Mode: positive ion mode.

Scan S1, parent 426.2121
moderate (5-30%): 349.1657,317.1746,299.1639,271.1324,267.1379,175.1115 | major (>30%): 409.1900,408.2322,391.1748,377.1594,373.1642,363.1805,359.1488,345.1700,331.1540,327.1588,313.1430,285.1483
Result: Composition C21H32NO8+; not identified further. Confidence 1.00. Observed at 401 s.
Peaks:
175.1115 C12H15O+
267.1379 C18H19O2+
285.1483 C18H21O3+
299.1639 C19H23O3+
313.1430 C19H21O4+
317.1746 C19H25O4+
327.1588 C20H23O4+ (loss of CH9NO4)
331.1540 C19H23O5+ (loss of C2H9NO3)
345.1700 C20H25O5+ (loss of CH7NO3)
349.1657 C19H25O6+ (loss of C2H7NO2)
359.1488 C20H23O6+ (loss of CH9NO2)
363.1805 C20H27O6+ (loss of CH5NO2)
373.1642 C21H25O6+ (loss of 2 H2O + NH3)
377.1594 C20H25O7+ (loss of CH7NO)
391.1748 C21H27O7+ (loss of H2O + NH3)

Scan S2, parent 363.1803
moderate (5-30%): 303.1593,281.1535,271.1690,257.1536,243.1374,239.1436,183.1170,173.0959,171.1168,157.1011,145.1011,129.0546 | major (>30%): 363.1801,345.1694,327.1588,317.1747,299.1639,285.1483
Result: Composition C20H27O6+; not identified further. Confidence 1.00. Observed at 405 s.
Peaks:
129.0546 C6H9O3+
145.1011 C11H13+
157.1011 C12H13+
171.1168 C13H15+
173.0959 C12H13O+
183.1170 C14H15+
239.1436 C17H19O+
243.1374 C16H19O2+
257.1536 C17H21O2+
271.1690 C18H23O2+ (loss of C2H4O4)
281.1535 C19H21O2+ (loss of CH6O4)
285.1483 C18H21O3+ (loss of C2H6O3)
299.1639 C19H23O3+ (loss of CH2O2 + H2O)
303.1593 C18H23O4+ (loss of C2H4O2)
317.1747 C19H25O4+ (loss of CH2O2)
327.1588 C20H23O4+ (loss of 2 H2O)
345.1694 C20H25O5+ (loss of H2O)
363.1801 precursor

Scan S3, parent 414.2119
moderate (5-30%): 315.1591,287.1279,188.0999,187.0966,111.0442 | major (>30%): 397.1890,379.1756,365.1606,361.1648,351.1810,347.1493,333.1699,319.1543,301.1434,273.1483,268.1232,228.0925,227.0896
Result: Ion C20H32NO8+, likely [M+NH4]+ of C20H28O8; structure open. Confidence 0.94. Observed at 407 s.
Peaks:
111.0442 C6H7O2+
187.0966 C9H15O4+
273.1483 C17H21O3+
287.1279 C17H19O4+
301.1434 C18H21O4+
315.1591 C19H23O4+ (loss of CH9NO4)
319.1543 C18H23O5+ (loss of C2H9NO3)
333.1699 C19H25O5+ (loss of CH7NO3)
347.1493 C19H23O6+ (loss of CH9NO2)
351.1810 C19H27O6+ (loss of CH5NO2)
361.1648 C20H25O6+ (loss of 2 H2O + NH3)
365.1606 C19H25O7+ (loss of CH7NO)
379.1756 C20H27O7+ (loss of H2O + NH3)

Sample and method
Source given for the study: environmental samples
Instrument: Q Exactive
Sample: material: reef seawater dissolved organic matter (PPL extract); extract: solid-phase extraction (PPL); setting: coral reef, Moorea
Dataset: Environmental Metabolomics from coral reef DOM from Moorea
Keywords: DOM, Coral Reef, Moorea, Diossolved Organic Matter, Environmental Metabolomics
